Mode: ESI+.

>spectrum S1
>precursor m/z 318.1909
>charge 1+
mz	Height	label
60.081	17	C3H10N+
70.066	3
79.055	5	C6H7+
83.086	14	C6H11+
85.029	49	C4H5O2+
111.080	12	C7H11O+
123.118	2
129.091	5	C7H13O2+
139.075	41	C8H11O2+
140.078	3
144.101	3
157.085	100	C8H13O3+
213.998	3
215.120	2
228.094	2
241.106	21	C12H17O5+ loss of C3H11NO
261.122	4
318.190	47	C15H28NO6+ (precursor)
$$$$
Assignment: Lipid: CAR 8:1;O2 (C15H27NO6, [M+H]+). The places of the oxygens and of any double bond are not determined.

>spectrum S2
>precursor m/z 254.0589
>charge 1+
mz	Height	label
65.038	11	C5H5+
70.065	18	C4H8N+
92.049	100	C6H6N+
93.056	8
99.055	50	C4H7N2O+
108.043	79	C6H6NO+
133.029	10	C8H5O2+
139.032	6	C6H7N2S+
140.034	8	C6H6NO3+
147.078	15	C8H9N3+•
150.112	6
156.011	66	C6H6NO2S+ loss of C4H6N2O
160.089	7
166.041	10
167.023	8
167.046	7
175.086	9	C10H11N2O+ loss of HNO2S
182.032	8
$$$$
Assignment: C10H12N3O3S+; most likely C10H11N3O3S as [M+H]+. No structure assigned. Class: Benzene and substituted derivatives. Estimated probability 1.00.

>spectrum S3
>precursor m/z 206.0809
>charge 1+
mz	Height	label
53.002	3
77.038	5
91.054	4
115.054	12	C9H7+ loss of C2H5NO3
117.055	3	C5H9O3+ loss of C6H3N
117.070	7
118.065	100	C8H8N+ (*c1c[nH]c2ccccc12)
130.065	77	C9H8N+ indolylmethyl (quinolinium)
131.074	13
132.080	32	C9H10N+ (*Cc1c[nH]c2ccccc12)
142.065	10	C10H8N+ loss of CH2O2 + H2O
143.073	4
144.080	13	C10H10N+ loss of CH2O3
146.060	43	C9H8NO+ loss of C2H4O2
160.075	33	C10H10NO+ loss of CH2O2
170.059	46	C11H8NO+ loss of 2 H2O
188.070	31	C11H10NO2+ loss of H2O
206.080	9	C11H12NO3+ (precursor)
$$$$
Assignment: [M+H]+, C11H11NO3, O=C(O)C(O)Cc1c[nH]c2ccccc12, Indolelactic acid [level 2]. (Indoles and derivatives). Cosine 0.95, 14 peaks.

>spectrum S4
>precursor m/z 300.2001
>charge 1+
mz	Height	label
45.034	100	C2H5O+
70.065	1
89.060	95	C4H9O2+ (*CCOCCO)
90.062	1
133.086	28	C6H13O3+ (*CCOCCOCCO)
151.094	2
164.872	2
177.112	5
180.869	1
195.123	2
210.878	1
213.994	1
239.147	2
283.172	4
$$$$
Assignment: Best structure, with high confidence: Hexaethylene glycol, OCCOCCOCCOCCOCCOCCO (C12H26O7, [M+NH4]+). Estimated probability 0.91.
Ranked candidates for C12H26O7 [M+NH4]+: Hexaethylene glycol, OCCOCCOCCOCCOCCOCCO 0.91 | not listed 0.09

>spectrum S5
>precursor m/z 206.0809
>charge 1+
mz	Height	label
77.037	3
91.054	15	C7H7+
103.056	3
112.109	4
113.908	8
115.056	7
118.065	100	C8H8N+ (*c1c[nH]c2ccccc12)
130.065	75	C9H8N+ indolylmethyl (quinolinium)
132.080	11	C9H10N+ (*Cc1c[nH]c2ccccc12)
143.072	15
144.079	13
146.058	14
147.079	6
160.075	28	C10H10NO+ loss of CH2O2
160.113	14
170.059	42	C11H8NO+ loss of 2 H2O
188.070	36	C11H10NO2+ loss of H2O
188.965	5
$$$$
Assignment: [M+H]+, C11H11NO3, c12ccccc1c(CC(O)C(=O)O)c[nH]2, Indolelactic acid [level 2]. Compound class: Organoheterocyclic compounds > Indoles and derivatives. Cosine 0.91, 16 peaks.

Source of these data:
Source: Homo sapiens
Instrument: 6545 Q-TOF LC/MS
Study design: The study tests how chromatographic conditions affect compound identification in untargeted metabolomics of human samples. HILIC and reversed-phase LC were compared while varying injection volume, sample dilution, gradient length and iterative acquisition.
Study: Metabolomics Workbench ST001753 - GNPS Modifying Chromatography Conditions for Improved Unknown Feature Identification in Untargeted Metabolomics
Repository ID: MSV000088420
